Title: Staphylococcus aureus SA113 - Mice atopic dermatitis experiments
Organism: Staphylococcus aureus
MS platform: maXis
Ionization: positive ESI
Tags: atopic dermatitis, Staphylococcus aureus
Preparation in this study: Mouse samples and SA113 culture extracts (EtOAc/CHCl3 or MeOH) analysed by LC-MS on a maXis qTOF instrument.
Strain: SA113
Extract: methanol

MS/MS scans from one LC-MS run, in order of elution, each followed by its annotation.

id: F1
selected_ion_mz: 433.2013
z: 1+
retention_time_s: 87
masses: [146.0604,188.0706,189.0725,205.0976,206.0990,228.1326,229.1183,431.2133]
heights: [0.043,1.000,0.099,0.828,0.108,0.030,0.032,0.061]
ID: Ion C21H29N4O6+, likely [M+H]+ of C21H28N4O6; structure open.
Peaks: 205.0976 C11H13N2O2+ | 188.0706 C11H10NO2+ | 146.0604 C9H8NO+

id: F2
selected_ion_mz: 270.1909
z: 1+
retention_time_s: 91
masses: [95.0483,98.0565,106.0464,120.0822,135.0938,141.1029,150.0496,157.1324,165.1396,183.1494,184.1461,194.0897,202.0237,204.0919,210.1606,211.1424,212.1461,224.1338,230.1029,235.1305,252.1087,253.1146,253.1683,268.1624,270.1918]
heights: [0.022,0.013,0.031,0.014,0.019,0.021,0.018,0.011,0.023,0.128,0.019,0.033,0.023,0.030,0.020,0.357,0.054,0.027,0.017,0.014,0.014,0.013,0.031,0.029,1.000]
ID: Ion C12H24N5O2+, likely [M+H]+ of C12H23N5O2; structure open. Class: Carboxylic acids and derivatives.
Peaks: 270.1918 C12H24N5O2+ precursor | 253.1683 C12H21N4O2+ | 210.1606 C11H20N3O+ | 183.1494 C10H19N2O+ | 165.1396 C10H17N2+ | 141.1029 C7H13N2O+ | 120.0822 C8H10N+ | 95.0483 C6H7O+
Candidates for C12H23N5O2 [M+H]+, with the chance of each: cyclo(L-Leu-Arg), CC(C)CC1NC(=O)C(CCCNC(=N)N)NC1=O, p=36% | CCC(C)C1NC(=O)C(CCCNC(=N)N)NC1=O (in silico), p=8% | none of these, p=56%

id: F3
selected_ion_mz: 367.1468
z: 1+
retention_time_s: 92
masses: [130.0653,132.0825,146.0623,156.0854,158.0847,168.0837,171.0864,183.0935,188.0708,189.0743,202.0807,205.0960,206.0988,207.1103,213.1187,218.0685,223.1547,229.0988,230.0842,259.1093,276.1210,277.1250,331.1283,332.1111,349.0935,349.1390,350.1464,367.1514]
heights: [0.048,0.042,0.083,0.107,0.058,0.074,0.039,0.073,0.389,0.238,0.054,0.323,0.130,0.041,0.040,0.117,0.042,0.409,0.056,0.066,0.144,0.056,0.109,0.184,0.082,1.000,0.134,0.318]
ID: Ion C17H23N2O7+, likely [M+H]+ of C17H22N2O7; structure open.
Peaks: 367.1514 C17H23N2O7+ precursor | 349.1390 C17H21N2O6+ | 332.1111 C17H18NO6+ | 331.1283 C17H19N2O5+ | 259.1093 C14H15N2O3+ | 229.0988 C13H13N2O2+ | 205.0960 C11H13N2O2+ | 189.0743 C8H13O5+ | 188.0708 C11H10NO2+ | 183.0935 C12H11N2+ | 132.0825 C9H10N+ | 130.0653 C9H8N+

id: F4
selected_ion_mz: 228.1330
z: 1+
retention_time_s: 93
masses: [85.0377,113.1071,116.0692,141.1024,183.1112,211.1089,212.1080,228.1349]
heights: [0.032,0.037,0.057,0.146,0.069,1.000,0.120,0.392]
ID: Ion C10H18N3O3+, likely [M+H]+ of C10H17N3O3; structure open.
Peaks: 228.1349 C10H18N3O3+ precursor | 211.1089 C10H15N2O3+ | 141.1024 C7H13N2O+ | 116.0692 C5H10NO2+
Candidates for C10H17N3O3 [M+H]+, with the chance of each: Cordycedipeptide A, CCC(C)C1NC(=O)C(CC(N)=O)NC1=O, p=39% | CC(C)CC1NC(=O)C(CC(N)=O)NC1=O, p=20% | none of these, p=41%

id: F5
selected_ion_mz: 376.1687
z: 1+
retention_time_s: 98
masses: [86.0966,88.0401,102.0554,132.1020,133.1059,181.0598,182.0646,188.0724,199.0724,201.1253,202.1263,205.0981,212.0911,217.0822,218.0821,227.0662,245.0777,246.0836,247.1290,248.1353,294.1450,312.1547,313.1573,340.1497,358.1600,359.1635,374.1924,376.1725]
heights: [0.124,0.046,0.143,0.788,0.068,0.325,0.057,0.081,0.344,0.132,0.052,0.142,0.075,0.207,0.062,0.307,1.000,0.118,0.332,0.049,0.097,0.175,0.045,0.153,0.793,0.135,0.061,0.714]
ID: Ion C15H26N3O8+, likely [M+H]+ of C15H25N3O8; structure open.
Peaks: 376.1725 C15H26N3O8+ precursor | 358.1600 C15H24N3O7+ | 340.1497 C15H22N3O6+ | 312.1547 C14H22N3O5+ | 294.1450 C14H20N3O4+ | 247.1290 C10H19N2O5+ | 245.0777 C9H13N2O6+ | 227.0662 C9H11N2O5+ | 218.0821 C12H12NO3+ | 217.0822 C8H13N2O5+ | 212.0911 C10H14NO4+ | 205.0981 C11H13N2O2+ | 201.1253 C9H17N2O3+ | 199.0724 C8H11N2O4+ | 188.0724 C11H10NO2+ | 181.0598 C8H9N2O3+ | 132.1020 C6H14NO2+ | 102.0554 C4H8NO2+ | 88.0401 C3H6NO2+ | 86.0966 C5H12N+

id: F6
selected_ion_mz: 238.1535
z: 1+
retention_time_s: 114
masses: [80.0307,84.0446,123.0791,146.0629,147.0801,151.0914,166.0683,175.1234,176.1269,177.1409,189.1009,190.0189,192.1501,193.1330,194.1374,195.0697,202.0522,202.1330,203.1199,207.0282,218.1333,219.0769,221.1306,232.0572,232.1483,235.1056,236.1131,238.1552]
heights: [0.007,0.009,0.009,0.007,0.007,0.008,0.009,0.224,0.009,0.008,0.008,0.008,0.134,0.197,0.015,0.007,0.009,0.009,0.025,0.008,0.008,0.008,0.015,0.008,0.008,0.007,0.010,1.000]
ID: Ion C12H20N3O2+, likely [M+H]+ of C12H19N3O2; structure open. Class: Carboxylic acids and derivatives.
Peaks: 238.1552 C12H20N3O2+ precursor | 221.1306 C12H17N2O2+ | 203.1199 C12H15N2O+ | 202.1330 C12H16N3+ | 193.1330 C11H17N2O+ | 192.1501 C11H18N3+ | 175.1234 C11H15N2+ | 84.0446 C4H6NO+

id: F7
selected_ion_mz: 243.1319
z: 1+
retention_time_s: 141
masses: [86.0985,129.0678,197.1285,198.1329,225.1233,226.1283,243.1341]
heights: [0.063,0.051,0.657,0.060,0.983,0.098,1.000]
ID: Ion C11H19N2O4+, likely [M+H]+ of C11H18N2O4; structure open.
Peaks: 243.1341 C11H19N2O4+ precursor | 225.1233 C11H17N2O3+ | 197.1285 C10H17N2O2+ | 129.0678 C5H9N2O2+

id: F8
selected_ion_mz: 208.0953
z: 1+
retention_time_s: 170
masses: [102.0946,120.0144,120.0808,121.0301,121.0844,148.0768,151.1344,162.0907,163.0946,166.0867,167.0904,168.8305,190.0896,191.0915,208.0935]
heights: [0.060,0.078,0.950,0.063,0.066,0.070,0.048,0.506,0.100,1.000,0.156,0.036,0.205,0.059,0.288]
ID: [M+H]+ of N-acetylphenylalanine (C11H13NO3); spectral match. CC(=O)NC(Cc1ccccc1)C(=O)O.
Peaks: 166.0867 C9H12NO2+ | 162.0907 C10H12NO+ | 120.0808 C8H10N+ phenylalanine immonium

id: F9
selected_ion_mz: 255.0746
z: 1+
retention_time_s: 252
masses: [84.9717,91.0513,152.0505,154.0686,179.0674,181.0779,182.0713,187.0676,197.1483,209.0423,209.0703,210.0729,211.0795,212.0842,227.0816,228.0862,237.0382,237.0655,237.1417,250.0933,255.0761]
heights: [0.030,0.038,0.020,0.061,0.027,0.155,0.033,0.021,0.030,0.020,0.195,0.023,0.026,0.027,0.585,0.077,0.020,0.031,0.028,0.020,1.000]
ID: Ion C14H11N2O3+, likely [M+H]+ of C14H10N2O3; structure open.
Peaks: 255.0761 C14H11N2O3+ precursor | 237.0655 C14H9N2O2+ | 227.0816 C13H11N2O2+ | 209.0703 C13H9N2O+ | 181.0779 C12H9N2+
Candidates for C14H10N2O3 [M+H]+, with the chance of each: 9H-Pyrido(3,4-b)indole-3-carboxylic acid, 1-acetyl-, CC(=O)c1nc(C(=O)O)cc2c1[nH]c1ccccc12, p=15% | O=C(O)c1cc2c([nH]c3ccccc32)c(C=CO)n1 (in silico), p=10% | none of these, p=75%

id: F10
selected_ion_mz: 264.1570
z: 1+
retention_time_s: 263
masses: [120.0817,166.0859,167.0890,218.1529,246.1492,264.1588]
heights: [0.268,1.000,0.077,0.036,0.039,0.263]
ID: Tentative: Phe-C6:0 (C15H21NO3, [M+H]+), CCCCCC(=O)NC(Cc1ccccc1)C(=O)O, or a close isomer.
Peaks: 264.1588 C15H22NO3+ precursor | 218.1529 C14H20NO+ | 166.0859 C9H12NO2+ | 120.0817 C8H10N+

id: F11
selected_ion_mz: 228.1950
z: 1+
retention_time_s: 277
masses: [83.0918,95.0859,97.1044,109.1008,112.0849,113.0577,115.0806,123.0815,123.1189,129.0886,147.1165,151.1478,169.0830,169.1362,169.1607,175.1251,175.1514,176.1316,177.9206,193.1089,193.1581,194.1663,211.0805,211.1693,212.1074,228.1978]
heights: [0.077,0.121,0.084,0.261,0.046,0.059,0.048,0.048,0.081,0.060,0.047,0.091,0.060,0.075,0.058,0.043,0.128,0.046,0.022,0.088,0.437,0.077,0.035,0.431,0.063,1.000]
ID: Composition C13H26NO2+; not identified further.
Peaks: 228.1978 C13H26NO2+ precursor | 211.1693 C13H23O2+ | 193.1581 C13H21O+ | 169.1607 C11H21O+ | 151.1478 C11H19+ | 147.1165 C11H15+ | 123.0815 C8H11O+ | 109.1008 C8H13+ | 95.0859 C7H11+

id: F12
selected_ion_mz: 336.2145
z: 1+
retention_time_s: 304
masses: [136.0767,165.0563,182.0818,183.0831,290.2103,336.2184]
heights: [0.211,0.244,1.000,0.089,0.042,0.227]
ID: Level 3: C19H29NO4 | [M+H]+ | C10:0 N-Acyl Tyrosine or isomer | CCCCCCCCCC(=O)NC(Cc1ccc(O)cc1)C(=O)O.
Peaks: 336.2184 C19H30NO4+ precursor | 290.2103 C18H28NO2+ | 182.0818 C9H12NO3+ | 165.0563 C9H9O3+ | 136.0767 C8H10NO+

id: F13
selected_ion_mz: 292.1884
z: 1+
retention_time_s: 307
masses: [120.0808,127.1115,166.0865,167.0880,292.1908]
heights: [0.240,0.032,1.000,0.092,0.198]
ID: Formula C17H25NO3, ion [M+H]+. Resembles Phe-C8:0 (CCCCCCCC(=O)NC(Cc1ccccc1)C(=O)O) but not peak for peak; possibly an isomer.
Peaks: 292.1908 C17H26NO3+ precursor | 166.0865 C9H12NO2+ | 127.1115 C8H15O+ | 120.0808 C8H10N+

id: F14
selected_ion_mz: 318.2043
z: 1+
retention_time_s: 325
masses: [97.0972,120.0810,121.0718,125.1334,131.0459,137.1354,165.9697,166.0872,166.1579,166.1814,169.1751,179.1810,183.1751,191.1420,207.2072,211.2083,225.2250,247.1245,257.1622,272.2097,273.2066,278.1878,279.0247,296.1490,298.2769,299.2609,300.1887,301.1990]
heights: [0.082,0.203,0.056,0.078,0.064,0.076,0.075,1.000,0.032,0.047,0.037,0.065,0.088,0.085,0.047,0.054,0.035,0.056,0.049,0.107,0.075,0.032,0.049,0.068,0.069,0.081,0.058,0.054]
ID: Composition C19H28NO3+; not identified further. Class: Carboxylic acids and derivatives.
Peaks: 191.1420 C13H19O+ | 183.1751 C12H23O+ | 179.1810 C13H23+ | 166.0872 C9H12NO2+ | 125.1334 C9H17+ | 120.0810 C8H10N+

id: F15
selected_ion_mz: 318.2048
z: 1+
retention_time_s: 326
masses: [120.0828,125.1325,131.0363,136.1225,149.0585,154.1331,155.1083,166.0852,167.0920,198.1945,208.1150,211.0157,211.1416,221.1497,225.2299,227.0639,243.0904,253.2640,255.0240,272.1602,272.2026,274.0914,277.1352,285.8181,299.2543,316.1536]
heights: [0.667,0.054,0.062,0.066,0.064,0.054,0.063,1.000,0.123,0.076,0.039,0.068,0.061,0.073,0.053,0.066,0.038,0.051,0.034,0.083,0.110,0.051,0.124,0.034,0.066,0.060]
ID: Composition C19H28NO3+; not identified further. Class: Carboxylic acids and derivatives.
Peaks: 272.2026 C18H26NO+ | 166.0852 C9H12NO2+ | 155.1083 C9H15O2+ | 149.0585 C9H9O2+ | 125.1325 C9H17+

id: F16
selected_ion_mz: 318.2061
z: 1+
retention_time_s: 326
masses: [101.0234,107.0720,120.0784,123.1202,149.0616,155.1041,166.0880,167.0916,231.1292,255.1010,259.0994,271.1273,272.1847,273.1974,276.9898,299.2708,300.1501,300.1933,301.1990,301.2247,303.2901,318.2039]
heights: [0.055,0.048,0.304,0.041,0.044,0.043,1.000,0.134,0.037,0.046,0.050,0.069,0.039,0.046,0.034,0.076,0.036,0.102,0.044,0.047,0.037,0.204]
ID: Composition C19H28NO3+; not identified further.
Peaks: 318.2039 C19H28NO3+ precursor | 166.0880 C9H12NO2+ | 149.0616 C9H9O2+ | 107.0720 C4H11O3+ | 101.0234 C4H5O3+

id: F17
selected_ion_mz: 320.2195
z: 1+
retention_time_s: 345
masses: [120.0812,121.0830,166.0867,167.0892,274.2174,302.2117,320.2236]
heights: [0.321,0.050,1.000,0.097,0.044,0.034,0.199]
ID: Phe-C10:0, C19H29NO3, [M+H]+, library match (level 2). SMILES CCCCCCCCCC(=O)NC(Cc1ccccc1)C(=O)O.
Peaks: 320.2236 C19H30NO3+ precursor | 302.2117 C19H28NO2+ | 274.2174 C18H28NO+ | 166.0867 C9H12NO2+ | 120.0812 C8H10N+ phenylalanine immonium

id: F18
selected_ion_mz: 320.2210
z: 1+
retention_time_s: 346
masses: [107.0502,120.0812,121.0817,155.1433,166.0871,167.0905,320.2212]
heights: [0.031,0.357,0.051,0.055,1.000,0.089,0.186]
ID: Level 3: C19H29NO3 | [M+H]+ | Phe-C10:0 or isomer | CCCCCCCCCC(=O)NC(Cc1ccccc1)C(=O)O.
Peaks: 320.2212 C19H30NO3+ precursor | 166.0871 C9H12NO2+ | 155.1433 C10H19O+ | 120.0812 C8H10N+

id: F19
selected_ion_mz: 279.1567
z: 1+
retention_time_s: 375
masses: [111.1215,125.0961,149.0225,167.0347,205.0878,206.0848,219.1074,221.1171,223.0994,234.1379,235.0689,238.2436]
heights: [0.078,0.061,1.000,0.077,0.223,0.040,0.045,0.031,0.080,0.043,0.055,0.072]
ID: Ion C16H23O4+, likely [M+H]+ of C16H22O4; structure open. Class: Benzene and substituted derivatives.
Peaks: 205.0878 C12H13O3+ | 167.0347 C8H7O4+ | 149.0225 C8H5O3+ | 125.0961 C8H13O+
Candidates for C16H22O4 [M+H]+, with the chance of each: Dibutyl phthalate, CCCCOC(=O)c1ccccc1C(=O)OCCCC, p=30% | Diisobutyl phthalate, CC(C)COC(=O)c1ccccc1C(=O)OCC(C)C, p=6% | Octyl hydrogen phthalate, CCCCCCCCOC(=O)c1ccccc1C(=O)O, p=4% | Dibutyl terephthalate, CCCCOC(=O)c1ccc(C(=O)OCCCC)cc1, p=4% | Butyl isobutyl phthalate, CCCCOC(=O)c1ccccc1C(=O)OCC(C)C, p=4% | none of these, p=52%

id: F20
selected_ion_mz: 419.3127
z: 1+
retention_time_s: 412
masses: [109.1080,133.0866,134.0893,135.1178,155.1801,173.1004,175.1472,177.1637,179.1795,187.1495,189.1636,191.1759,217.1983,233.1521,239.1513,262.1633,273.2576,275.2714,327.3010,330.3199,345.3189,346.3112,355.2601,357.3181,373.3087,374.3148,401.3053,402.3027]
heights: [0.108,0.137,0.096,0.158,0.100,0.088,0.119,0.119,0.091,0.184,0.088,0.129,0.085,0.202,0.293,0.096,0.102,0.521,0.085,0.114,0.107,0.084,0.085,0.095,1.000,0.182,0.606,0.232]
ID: Composition C26H43O4+; not identified further.
Peaks: 401.3053 C26H41O3+ | 373.3087 C25H41O2+ | 357.3181 C25H41O+ | 345.3189 C24H41O+ | 275.2714 C20H35+ | 273.2576 C20H33+ | 233.1521 C15H21O2+ | 189.1636 C14H21+ | 187.1495 C14H19+ | 179.1795 C13H23+ | 177.1637 C13H21+ | 175.1472 C13H19+ | 155.1801 C11H23+ | 135.1178 C10H15+
